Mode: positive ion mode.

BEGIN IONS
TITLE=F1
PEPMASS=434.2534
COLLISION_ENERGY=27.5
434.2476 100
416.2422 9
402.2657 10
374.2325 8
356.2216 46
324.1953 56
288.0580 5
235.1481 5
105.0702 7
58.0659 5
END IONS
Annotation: Unassigned.

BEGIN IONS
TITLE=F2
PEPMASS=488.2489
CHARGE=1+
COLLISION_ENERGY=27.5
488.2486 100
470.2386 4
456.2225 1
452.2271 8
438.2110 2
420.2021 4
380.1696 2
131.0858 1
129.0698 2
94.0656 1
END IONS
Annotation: Ion formula C23H38NO10+; adduct and structure open. Class: Prenol lipids.
Annotated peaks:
94.0656 = C6H8N+
129.0698 = C10H9+
131.0858 = C10H11+
420.2021 = C22H30NO7+ (CH8O3 lost)
438.2110 = C22H32NO8+ (CH6O2 lost)
452.2271 = C23H34NO8+ (2 H2O lost)
456.2225 = C22H34NO9+ (CH4O lost)
470.2386 = C23H36NO9+ (H2O lost)
488.2486 = C23H38NO10+ (precursor)

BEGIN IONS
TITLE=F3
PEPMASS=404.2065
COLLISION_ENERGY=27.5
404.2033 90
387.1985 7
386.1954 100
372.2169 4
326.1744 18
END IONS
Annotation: Unassigned.

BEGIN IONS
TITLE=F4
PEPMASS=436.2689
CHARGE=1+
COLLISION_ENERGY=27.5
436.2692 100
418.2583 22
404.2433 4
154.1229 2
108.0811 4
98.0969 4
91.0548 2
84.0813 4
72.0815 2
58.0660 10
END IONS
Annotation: C24H38NO6+; most likely C24H37NO6 as [M+H]+. No structure assigned.
Annotated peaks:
58.0660 = C3H8N+
72.0815 = C4H10N+
84.0813 = C5H10N+
91.0548 = C7H7+
98.0969 = C6H12N+
108.0811 = C7H10N+
154.1229 = C9H16NO+
404.2433 = C23H34NO5+ (CH4O lost)
418.2583 = C24H36NO5+ (H2O lost)
436.2692 = C24H38NO6+ (precursor)

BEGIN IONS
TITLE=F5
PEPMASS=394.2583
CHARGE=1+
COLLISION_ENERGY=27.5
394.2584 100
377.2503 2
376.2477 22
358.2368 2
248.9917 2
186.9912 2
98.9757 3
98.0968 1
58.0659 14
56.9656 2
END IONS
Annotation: C22H36NO5+; most likely C22H35NO5 as [M+H]+. No structure assigned. Class: Prenol lipids.
Annotated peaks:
58.0659 = C3H8N+
98.0968 = C6H12N+
358.2368 = C22H32NO3+ (2 H2O lost)
376.2477 = C22H34NO4+ (H2O lost)
394.2584 = C22H36NO5+ (precursor)

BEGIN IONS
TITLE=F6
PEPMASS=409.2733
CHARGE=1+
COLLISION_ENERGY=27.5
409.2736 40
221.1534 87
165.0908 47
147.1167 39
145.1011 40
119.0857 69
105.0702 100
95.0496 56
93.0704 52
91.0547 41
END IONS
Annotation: Ion formula C27H37O3+; adduct and structure open.
Annotated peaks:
91.0547 = C7H7+
93.0704 = C7H9+
95.0496 = C6H7O+
105.0702 = C8H9+
119.0857 = C9H11+
145.1011 = C11H13+
147.1167 = C11H15+
165.0908 = C10H13O2+
221.1534 = C14H21O2+
409.2736 = C27H37O3+ (precursor)

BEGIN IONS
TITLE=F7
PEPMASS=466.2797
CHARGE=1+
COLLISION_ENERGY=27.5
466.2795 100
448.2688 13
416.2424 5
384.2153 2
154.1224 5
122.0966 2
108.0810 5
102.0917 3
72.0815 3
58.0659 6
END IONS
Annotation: C25H40NO7+; most likely C25H39NO7 as [M+H]+. No structure assigned. Class: Prenol lipids.
Annotated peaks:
58.0659 = C3H8N+
72.0815 = C4H10N+
102.0917 = C5H12NO+
108.0810 = C7H10N+
122.0966 = C8H12N+
154.1224 = C9H16NO+
384.2153 = C20H32O7+•
416.2424 = C24H34NO5+ (CH6O2 lost)
448.2688 = C25H38NO6+ (H2O lost)
466.2795 = C25H40NO7+ (precursor)

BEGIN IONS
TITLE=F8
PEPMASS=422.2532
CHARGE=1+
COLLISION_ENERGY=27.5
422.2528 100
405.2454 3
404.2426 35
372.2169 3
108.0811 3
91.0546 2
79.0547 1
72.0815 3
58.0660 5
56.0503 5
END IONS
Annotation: C23H36NO6+; most likely C23H35NO6 as [M+H]+. No structure assigned. Class: Prenol lipids.
Annotated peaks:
56.0503 = C3H6N+
58.0660 = C3H8N+
72.0815 = C4H10N+
79.0547 = C6H7+
91.0546 = C7H7+
108.0811 = C7H10N+
372.2169 = C22H30NO4+ (CH6O2 lost)
404.2426 = C23H34NO5+ (H2O lost)
422.2528 = C23H36NO6+ (precursor)

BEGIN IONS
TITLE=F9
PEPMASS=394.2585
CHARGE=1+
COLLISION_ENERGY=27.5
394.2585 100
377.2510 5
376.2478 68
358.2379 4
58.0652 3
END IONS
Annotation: Ion formula C22H36NO5+; adduct and structure open. Class: Prenol lipids.
Annotated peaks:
58.0652 = C3H8N+
358.2379 = C22H32NO3+ (2 H2O lost)
376.2478 = C22H34NO4+ (H2O lost)
394.2585 = C22H36NO5+ (precursor)

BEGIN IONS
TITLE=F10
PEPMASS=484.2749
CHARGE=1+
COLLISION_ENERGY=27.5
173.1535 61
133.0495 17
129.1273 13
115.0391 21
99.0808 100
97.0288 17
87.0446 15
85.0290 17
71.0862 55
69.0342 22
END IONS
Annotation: C21H42NO11+; most likely C21H38O11 as [M+NH4]+. No structure assigned. Class: Fatty Acyls.
Annotated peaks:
69.0342 = C4H5O+
71.0862 = C5H11+
85.0290 = C4H5O2+
87.0446 = C4H7O2+
97.0288 = C5H5O2+
99.0808 = C6H11O+
115.0391 = C5H7O3+
129.1273 = C8H17O+
133.0495 = C5H9O4+
173.1535 = C10H21O2+

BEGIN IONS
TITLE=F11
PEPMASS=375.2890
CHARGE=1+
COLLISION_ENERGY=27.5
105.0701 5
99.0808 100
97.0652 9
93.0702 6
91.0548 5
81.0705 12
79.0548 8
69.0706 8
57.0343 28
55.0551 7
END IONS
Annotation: Ion formula C24H39O3+; adduct and structure open.
Annotated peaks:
55.0551 = C4H7+
57.0343 = C3H5O+
69.0706 = C5H9+
79.0548 = C6H7+
81.0705 = C6H9+
91.0548 = C7H7+
93.0702 = C7H9+
97.0652 = C6H9O+
99.0808 = C6H11O+
105.0701 = C8H9+

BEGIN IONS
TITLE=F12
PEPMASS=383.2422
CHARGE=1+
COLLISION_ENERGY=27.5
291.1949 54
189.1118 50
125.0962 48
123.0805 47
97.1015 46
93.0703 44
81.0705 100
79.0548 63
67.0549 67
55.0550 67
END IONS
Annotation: Ion formula C21H35O6+; adduct and structure open.
Annotated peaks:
55.0550 = C4H7+
67.0549 = C5H7+
79.0548 = C6H7+
81.0705 = C6H9+
93.0703 = C7H9+
97.1015 = C7H13+
123.0805 = C8H11O+
125.0962 = C8H13O+
189.1118 = C9H17O4+
291.1949 = C18H27O3+ (C3H8O3 lost)

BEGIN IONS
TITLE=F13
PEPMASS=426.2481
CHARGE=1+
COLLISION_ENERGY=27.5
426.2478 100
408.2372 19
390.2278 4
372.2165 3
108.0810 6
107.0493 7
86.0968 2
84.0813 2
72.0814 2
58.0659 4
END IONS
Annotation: Ion formula C22H36NO7+; adduct and structure open.
Annotated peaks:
58.0659 = C3H8N+
72.0814 = C4H10N+
84.0813 = C5H10N+
86.0968 = C5H12N+
107.0493 = C7H7O+
108.0810 = C7H10N+
372.2165 = C22H30NO4+ (3 H2O lost)
390.2278 = C22H32NO5+ (2 H2O lost)
408.2372 = C22H34NO6+ (H2O lost)
426.2478 = C22H36NO7+ (precursor)

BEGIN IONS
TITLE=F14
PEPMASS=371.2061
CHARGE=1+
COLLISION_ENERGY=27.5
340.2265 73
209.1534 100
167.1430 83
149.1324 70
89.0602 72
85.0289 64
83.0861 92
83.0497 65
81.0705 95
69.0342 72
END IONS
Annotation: Ion formula C19H31O7+; adduct and structure open.
Annotated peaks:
69.0342 = C4H5O+
81.0705 = C6H9+
83.0497 = C5H7O+
83.0861 = C6H11+
85.0289 = C4H5O2+
89.0602 = C4H9O2+
149.1324 = C11H17+
167.1430 = C11H19O+
209.1534 = C13H21O2+

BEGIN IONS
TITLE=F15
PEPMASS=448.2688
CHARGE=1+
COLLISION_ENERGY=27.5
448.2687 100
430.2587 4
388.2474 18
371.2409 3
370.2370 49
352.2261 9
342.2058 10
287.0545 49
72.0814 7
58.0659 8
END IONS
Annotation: C25H38NO6+; most likely C25H37NO6 as [M+H]+. No structure assigned.
Ranked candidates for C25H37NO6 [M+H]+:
CCN1CC2(C)CCC(O)C34C5CC6C(O)CC(OC(C)=O)(C(CC23)C14)C5C6OC(C)=O (in silico): 0.08
COC(=O)C1CC23C4C5CC(O)C2(COC(C)=O)C(CCC2CCC1C23O)CN4CC5C: 0.07
something else: 0.85
Annotated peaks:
58.0659 = C3H8N+
72.0814 = C4H10N+
342.2058 = C21H28NO3+
352.2261 = C23H30NO2+ (C2H8O4 lost)
370.2370 = C23H32NO3+ (C2H6O3 lost)
388.2474 = C23H34NO4+ (C2H4O2 lost)
430.2587 = C25H36NO5+ (H2O lost)
448.2687 = C25H38NO6+ (precursor)

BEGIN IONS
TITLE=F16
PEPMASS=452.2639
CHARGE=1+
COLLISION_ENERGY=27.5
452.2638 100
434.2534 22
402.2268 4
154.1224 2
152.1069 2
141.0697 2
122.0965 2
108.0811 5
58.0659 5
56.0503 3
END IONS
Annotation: C24H38NO7+; most likely C24H37NO7 as [M+H]+. No structure assigned.
Annotated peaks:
56.0503 = C3H6N+
58.0659 = C3H8N+
108.0811 = C7H10N+
122.0965 = C8H12N+
141.0697 = C11H9+
152.1069 = C9H14NO+
154.1224 = C9H16NO+
402.2268 = C23H32NO5+ (CH6O2 lost)
434.2534 = C24H36NO6+ (H2O lost)
452.2638 = C24H38NO7+ (precursor)

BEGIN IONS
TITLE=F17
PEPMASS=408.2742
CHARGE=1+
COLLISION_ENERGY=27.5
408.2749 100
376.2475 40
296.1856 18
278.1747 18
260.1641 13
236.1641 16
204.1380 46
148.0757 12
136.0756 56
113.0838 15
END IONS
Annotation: C23H38NO5+; most likely C23H37NO5 as [M+H]+. No structure assigned.
Annotated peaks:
136.0756 = C8H10NO+
148.0757 = C9H10NO+
204.1380 = C13H18NO+
236.1641 = C14H22NO2+
260.1641 = C16H22NO2+
278.1747 = C16H24NO3+
296.1856 = C16H26NO4+
376.2475 = C22H34NO4+ (CH4O lost)
408.2749 = C23H38NO5+ (precursor)

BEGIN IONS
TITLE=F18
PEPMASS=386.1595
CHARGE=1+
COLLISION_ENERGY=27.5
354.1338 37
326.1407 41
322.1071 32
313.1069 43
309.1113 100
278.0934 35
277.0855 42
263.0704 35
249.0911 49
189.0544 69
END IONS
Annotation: C21H24NO6+; most likely C21H23NO6 as [M+H]+. No structure assigned.
Annotated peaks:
189.0544 = C11H9O3+
249.0911 = C17H13O2+
277.0855 = C18H13O3+
278.0934 = C18H14O3+•
309.1113 = C19H17O4+ (C2H7NO2 lost)
313.1069 = C18H17O5+ (C3H7NO lost)
322.1071 = C19H16NO4+ (C2H8O2 lost)
354.1338 = C20H20NO5+ (CH4O lost)

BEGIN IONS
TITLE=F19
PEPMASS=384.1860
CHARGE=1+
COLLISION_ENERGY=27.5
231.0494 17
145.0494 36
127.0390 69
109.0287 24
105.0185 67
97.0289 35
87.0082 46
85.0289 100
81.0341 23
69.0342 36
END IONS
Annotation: C15H30NO10+; most likely C15H26O10 as [M+NH4]+. No structure assigned. Class: Organooxygen compounds.
Ranked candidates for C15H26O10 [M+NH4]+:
CCCCOCCOC1OC(COC(=O)CC(=O)O)C(O)C(O)C1O (in silico): 0.19
something else: 0.81
Annotated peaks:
69.0342 = C4H5O+
81.0341 = C5H5O+
85.0289 = C4H5O2+
87.0082 = C3H3O3+
97.0289 = C5H5O2+
105.0185 = C3H5O4+
109.0287 = C6H5O2+
127.0390 = C6H7O3+
145.0494 = C6H9O4+

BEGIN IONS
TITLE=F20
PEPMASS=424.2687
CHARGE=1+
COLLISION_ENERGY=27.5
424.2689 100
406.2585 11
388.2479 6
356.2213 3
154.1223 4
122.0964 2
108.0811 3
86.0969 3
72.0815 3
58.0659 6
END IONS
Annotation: C23H38NO6+; most likely C23H37NO6 as [M+H]+. No structure assigned. Class: Prenol lipids.
Annotated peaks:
58.0659 = C3H8N+
72.0815 = C4H10N+
86.0969 = C5H12N+
108.0811 = C7H10N+
122.0964 = C8H12N+
154.1223 = C9H16NO+
356.2213 = C22H30NO3+ (CH8O3 lost)
388.2479 = C23H34NO4+ (2 H2O lost)
406.2585 = C23H36NO5+ (H2O lost)
424.2689 = C23H38NO6+ (precursor)

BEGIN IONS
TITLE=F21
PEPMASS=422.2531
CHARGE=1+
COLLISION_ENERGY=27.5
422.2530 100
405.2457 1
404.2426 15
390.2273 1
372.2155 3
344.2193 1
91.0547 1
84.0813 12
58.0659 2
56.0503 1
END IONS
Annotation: C23H36NO6+; most likely C23H35NO6 as [M+H]+. No structure assigned.
Ranked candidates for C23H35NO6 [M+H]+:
CCN1CC2(O)CCC(O)C34C5CC6C(OC)CC(O)(C(CC23)C14)C5C6OC(C)=O (in silico): 0.11
CCN1C2OC3CCC2(C)C2C(OC)C4(O)C1C32C1CC2C(OC)CC4(O)C1C2O: 0.06
CCN1CC2(C)CCC(O)C34C5CC6C(OC)CC7(OCOC7(C(O)C23)C14)C5C6O: 0.06
something else: 0.77
Annotated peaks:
56.0503 = C3H6N+
58.0659 = C3H8N+
84.0813 = C5H10N+
91.0547 = C7H7+
390.2273 = C22H32NO5+ (CH4O lost)
404.2426 = C23H34NO5+ (H2O lost)
422.2530 = C23H36NO6+ (precursor)

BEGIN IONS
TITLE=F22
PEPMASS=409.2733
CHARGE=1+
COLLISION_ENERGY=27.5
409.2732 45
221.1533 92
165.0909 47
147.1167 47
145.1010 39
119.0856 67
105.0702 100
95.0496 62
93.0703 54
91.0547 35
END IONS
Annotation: Ion formula C27H37O3+; adduct and structure open.
Annotated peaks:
91.0547 = C7H7+
93.0703 = C7H9+
95.0496 = C6H7O+
105.0702 = C8H9+
119.0856 = C9H11+
145.1010 = C11H13+
147.1167 = C11H15+
165.0909 = C10H13O2+
221.1533 = C14H21O2+
409.2732 = C27H37O3+ (precursor)

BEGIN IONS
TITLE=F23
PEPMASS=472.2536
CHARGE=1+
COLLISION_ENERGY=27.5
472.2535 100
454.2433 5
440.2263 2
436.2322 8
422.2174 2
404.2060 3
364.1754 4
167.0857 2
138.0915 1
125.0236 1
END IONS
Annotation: Ion formula C23H38NO9+; adduct and structure open.
Annotated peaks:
125.0236 = C6H5O3+
138.0915 = C8H12NO+
167.0857 = C13H11+
404.2060 = C22H30NO6+ (CH8O3 lost)
422.2174 = C22H32NO7+ (CH6O2 lost)
436.2322 = C23H34NO7+ (2 H2O lost)
454.2433 = C23H36NO8+ (H2O lost)
472.2535 = C23H38NO9+ (precursor)

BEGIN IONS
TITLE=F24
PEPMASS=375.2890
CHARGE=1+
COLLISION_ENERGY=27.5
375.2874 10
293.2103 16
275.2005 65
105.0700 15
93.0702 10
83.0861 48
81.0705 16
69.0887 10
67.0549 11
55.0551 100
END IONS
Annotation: Ion formula C24H39O3+; adduct and structure open.
Annotated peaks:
55.0551 = C4H7+
67.0549 = C5H7+
81.0705 = C6H9+
83.0861 = C6H11+
93.0702 = C7H9+
105.0700 = C8H9+
275.2005 = C18H27O2+
293.2103 = C18H29O3+ (C6H10 lost)
375.2874 = C24H39O3+ (precursor)

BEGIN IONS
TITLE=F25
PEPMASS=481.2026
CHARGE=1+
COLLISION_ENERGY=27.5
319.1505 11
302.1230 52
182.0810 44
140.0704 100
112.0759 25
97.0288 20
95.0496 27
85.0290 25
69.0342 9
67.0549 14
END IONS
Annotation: C19H33N2O12+; most likely C19H29NO12 as [M+NH4]+. No structure assigned.
Annotated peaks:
67.0549 = C5H7+
69.0342 = C4H5O+
85.0290 = C4H5O2+
95.0496 = C6H7O+
97.0288 = C5H5O2+
112.0759 = C6H10NO+
140.0704 = C7H10NO2+
182.0810 = C9H12NO3+
302.1230 = C13H20NO7+
319.1505 = C13H23N2O7+

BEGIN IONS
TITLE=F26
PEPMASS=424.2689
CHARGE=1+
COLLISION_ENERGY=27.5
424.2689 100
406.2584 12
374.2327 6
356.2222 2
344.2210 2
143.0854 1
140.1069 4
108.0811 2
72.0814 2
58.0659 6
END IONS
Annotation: C23H38NO6+; most likely C23H37NO6 as [M+H]+. No structure assigned. Class: Prenol lipids.
Annotated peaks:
58.0659 = C3H8N+
72.0814 = C4H10N+
108.0811 = C7H10N+
140.1069 = C8H14NO+
143.0854 = C11H11+
344.2210 = C21H30NO3+ (C2H8O3 lost)
356.2222 = C22H30NO3+ (CH8O3 lost)
374.2327 = C22H32NO4+ (CH6O2 lost)
406.2584 = C23H36NO5+ (H2O lost)
424.2689 = C23H38NO6+ (precursor)

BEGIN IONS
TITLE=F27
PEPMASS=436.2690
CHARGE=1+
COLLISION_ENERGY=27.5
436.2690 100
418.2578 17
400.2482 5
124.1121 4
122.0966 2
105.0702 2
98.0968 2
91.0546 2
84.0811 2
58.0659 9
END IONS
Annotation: C24H38NO6+; most likely C24H37NO6 as [M+H]+. No structure assigned.
Annotated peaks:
58.0659 = C3H8N+
84.0811 = C5H10N+
91.0546 = C7H7+
98.0968 = C6H12N+
105.0702 = C8H9+
122.0966 = C8H12N+
124.1121 = C8H14N+
400.2482 = C24H34NO4+ (2 H2O lost)
418.2578 = C24H36NO5+ (H2O lost)
436.2690 = C24H38NO6+ (precursor)

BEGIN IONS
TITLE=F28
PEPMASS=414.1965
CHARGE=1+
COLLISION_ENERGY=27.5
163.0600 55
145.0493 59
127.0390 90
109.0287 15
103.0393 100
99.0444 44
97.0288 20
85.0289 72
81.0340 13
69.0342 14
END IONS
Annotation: C16H32NO11+; most likely C16H28O11 as [M+NH4]+. No structure assigned.
Annotated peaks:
69.0342 = C4H5O+
81.0340 = C5H5O+
85.0289 = C4H5O2+
97.0288 = C5H5O2+
99.0444 = C5H7O2+
103.0393 = C4H7O3+
109.0287 = C6H5O2+
127.0390 = C6H7O3+
145.0493 = C6H9O4+
163.0600 = C6H11O5+

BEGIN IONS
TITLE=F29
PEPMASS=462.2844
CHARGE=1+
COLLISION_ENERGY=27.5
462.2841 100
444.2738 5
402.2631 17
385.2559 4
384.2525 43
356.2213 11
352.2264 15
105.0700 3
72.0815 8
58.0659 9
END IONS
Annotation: Ion formula C26H40NO6+; adduct and structure open.
Annotated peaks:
58.0659 = C3H8N+
72.0815 = C4H10N+
105.0700 = C8H9+
352.2264 = C23H30NO2+
356.2213 = C22H30NO3+
384.2525 = C24H34NO3+ (C2H6O3 lost)
402.2631 = C24H36NO4+ (C2H4O2 lost)
444.2738 = C26H38NO5+ (H2O lost)
462.2841 = C26H40NO6+ (precursor)

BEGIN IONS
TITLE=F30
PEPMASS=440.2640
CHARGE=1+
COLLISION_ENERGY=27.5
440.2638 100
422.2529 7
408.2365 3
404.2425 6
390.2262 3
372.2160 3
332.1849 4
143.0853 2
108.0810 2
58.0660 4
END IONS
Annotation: C23H38NO7+; most likely C23H37NO7 as [M+H]+. No structure assigned. Class: Prenol lipids.
Ranked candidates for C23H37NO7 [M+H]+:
CCN1CC2(CO)CCC(O)C34C1C(C(OC)C23)C1(O)CC(OC)C2CC4(O)C1C2O: 0.06
CCN1CC2(CO)CCC(O)C34C5CC6C(OC)CC(O)(C5C6O)C(O)(C(OC)C23)C14: 0.04
CCN1CC2(O)CCC(OC)C34C2CC(O)(C13)C1(O)CC(OC)C2CC4C1(O)C2OC: 0.04
CCN1CC2(COC)CCC(O)C34C2CC(O)(C13)C1(O)CC(OC)C2CC4C1(O)C2O: 0.03
something else: 0.83
Annotated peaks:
58.0660 = C3H8N+
108.0810 = C7H10N+
143.0853 = C11H11+
372.2160 = C22H30NO4+ (CH8O3 lost)
390.2262 = C22H32NO5+ (CH6O2 lost)
404.2425 = C23H34NO5+ (2 H2O lost)
422.2529 = C23H36NO6+ (H2O lost)
440.2638 = C23H38NO7+ (precursor)

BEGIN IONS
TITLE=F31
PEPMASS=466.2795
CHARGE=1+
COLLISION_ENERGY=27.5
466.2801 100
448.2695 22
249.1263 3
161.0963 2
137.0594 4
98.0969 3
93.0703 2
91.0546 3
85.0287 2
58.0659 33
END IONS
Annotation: C25H40NO7+; most likely C25H39NO7 as [M+H]+. No structure assigned.
Ranked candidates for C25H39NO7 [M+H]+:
CCN1CC2(COC)CCC(O)C34C5CC6C(OC)CC(O)(C5C6OC(C)=O)C(O)(CC23)C14: 0.07
CCN1CC2(COC)CCC(OC)C34C2CC2(OCOC25CC(OC)C2CC3(O)C5C2O)C14: 0.04
CCN1CC2(COC)CCC(O)C34C5CC6C(OC)CC7(OCOC7(C(OC)C23)C14)C5C6O: 0.04
CCN1CC2(COC)C(O)CC(OC)C34C5CC6C(=O)C(OC)CC(O)(C65)C(C(OC)C23)C14: 0.04
something else: 0.81
Annotated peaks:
58.0659 = C3H8N+
85.0287 = C4H5O2+
91.0546 = C7H7+
93.0703 = C7H9+
98.0969 = C6H12N+
137.0594 = C8H9O2+
161.0963 = C11H13O+
448.2695 = C25H38NO6+ (H2O lost)
466.2801 = C25H40NO7+ (precursor)

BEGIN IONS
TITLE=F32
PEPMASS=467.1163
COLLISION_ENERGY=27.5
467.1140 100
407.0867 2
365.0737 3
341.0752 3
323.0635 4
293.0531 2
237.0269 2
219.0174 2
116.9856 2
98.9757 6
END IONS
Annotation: No annotation.

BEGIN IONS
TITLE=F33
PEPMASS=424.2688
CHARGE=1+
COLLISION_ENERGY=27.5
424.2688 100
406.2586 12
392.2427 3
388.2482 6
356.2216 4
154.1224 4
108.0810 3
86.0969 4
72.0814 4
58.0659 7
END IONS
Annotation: C23H38NO6+; most likely C23H37NO6 as [M+H]+. No structure assigned. Class: Prenol lipids.
Annotated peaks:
58.0659 = C3H8N+
72.0814 = C4H10N+
86.0969 = C5H12N+
108.0810 = C7H10N+
154.1224 = C9H16NO+
356.2216 = C22H30NO3+ (CH8O3 lost)
388.2482 = C23H34NO4+ (2 H2O lost)
392.2427 = C22H34NO5+ (CH4O lost)
406.2586 = C23H36NO5+ (H2O lost)
424.2688 = C23H38NO6+ (precursor)

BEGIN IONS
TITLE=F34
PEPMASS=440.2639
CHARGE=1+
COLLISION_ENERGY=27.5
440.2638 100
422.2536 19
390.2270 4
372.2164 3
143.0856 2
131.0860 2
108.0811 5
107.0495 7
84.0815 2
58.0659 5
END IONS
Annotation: Ion formula C23H38NO7+; adduct and structure open. Class: Prenol lipids.
Annotated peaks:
58.0659 = C3H8N+
84.0815 = C5H10N+
107.0495 = C7H7O+
108.0811 = C7H10N+
131.0860 = C10H11+
143.0856 = C11H11+
372.2164 = C22H30NO4+ (CH8O3 lost)
390.2270 = C22H32NO5+ (CH6O2 lost)
422.2536 = C23H36NO6+ (H2O lost)
440.2638 = C23H38NO7+ (precursor)

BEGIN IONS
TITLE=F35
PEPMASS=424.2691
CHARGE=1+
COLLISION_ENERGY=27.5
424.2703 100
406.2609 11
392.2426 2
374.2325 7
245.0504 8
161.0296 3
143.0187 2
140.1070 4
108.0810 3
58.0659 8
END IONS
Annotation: Ion formula C23H38NO6+; adduct and structure open. Class: Prenol lipids.
Ranked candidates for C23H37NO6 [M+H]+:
Senbusine A, CCN1CC2(COC)CCC(O)C34C5CC6C(OC)CC(O)(C5C6O)C(C(O)C23)C14: 0.14
Lappaconine, CCN1CC2(O)CCC(OC)C34C5CC6C(OC)CC(O)(C5C6OC)C(C(O)C23)C14: 0.12
CCN1CC2(COC)CCC(O)C34C5CC6C(OC)CC(O)(C5C6O)C(O)(CC23)C14: 0.06
CCN1CC2(COC)CCC(O)C34C5CC6C(O)C5C(O)(C(O)C6OC)C(CC23)C14: 0.05
something else: 0.63
Annotated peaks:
58.0659 = C3H8N+
108.0810 = C7H10N+
140.1070 = C8H14NO+
374.2325 = C22H32NO4+ (CH6O2 lost)
392.2426 = C22H34NO5+ (CH4O lost)
406.2609 = C23H36NO5+ (H2O lost)
424.2703 = C23H38NO6+ (precursor)

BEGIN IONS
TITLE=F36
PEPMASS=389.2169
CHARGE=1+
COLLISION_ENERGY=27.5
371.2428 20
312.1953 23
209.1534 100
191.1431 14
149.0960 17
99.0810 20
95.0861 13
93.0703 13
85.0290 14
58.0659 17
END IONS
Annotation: C19H33O8+; most likely C19H32O8 as [M+H]+. No structure assigned.
Annotated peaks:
85.0290 = C4H5O2+
93.0703 = C7H9+
95.0861 = C7H11+
99.0810 = C6H11O+
149.0960 = C10H13O+
191.1431 = C13H19O+
209.1534 = C13H21O2+

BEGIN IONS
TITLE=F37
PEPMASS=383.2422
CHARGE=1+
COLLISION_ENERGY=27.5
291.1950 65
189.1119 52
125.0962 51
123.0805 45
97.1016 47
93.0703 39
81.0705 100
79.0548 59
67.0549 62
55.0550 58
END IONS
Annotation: Ion formula C21H35O6+; adduct and structure open.
Annotated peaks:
55.0550 = C4H7+
67.0549 = C5H7+
79.0548 = C6H7+
81.0705 = C6H9+
93.0703 = C7H9+
97.1016 = C7H13+
123.0805 = C8H11O+
125.0962 = C8H13O+
189.1119 = C9H17O4+
291.1950 = C18H27O3+ (C3H8O3 lost)

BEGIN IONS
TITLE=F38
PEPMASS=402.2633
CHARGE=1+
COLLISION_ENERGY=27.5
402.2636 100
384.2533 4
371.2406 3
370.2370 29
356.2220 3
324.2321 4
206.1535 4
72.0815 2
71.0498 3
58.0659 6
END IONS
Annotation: C24H36NO4+; most likely C24H35NO4 as [M+H]+. No structure assigned.
Ranked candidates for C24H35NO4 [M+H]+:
CCN1CC2(COC)CCC(OC)C34C1C(CC23)C12CC(OC)C3CC14C2C3=O: 0.10
something else: 0.90
Annotated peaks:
58.0659 = C3H8N+
71.0498 = C4H7O+
72.0815 = C4H10N+
206.1535 = C13H20NO+
324.2321 = C22H30NO+ (C2H6O3 lost)
356.2220 = C22H30NO3+ (C2H6O lost)
370.2370 = C23H32NO3+ (CH4O lost)
384.2533 = C24H34NO3+ (H2O lost)
402.2636 = C24H36NO4+ (precursor)

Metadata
Organism listed for the study: Aconitum carmichaelii
Acquired on: Q Exactive
Data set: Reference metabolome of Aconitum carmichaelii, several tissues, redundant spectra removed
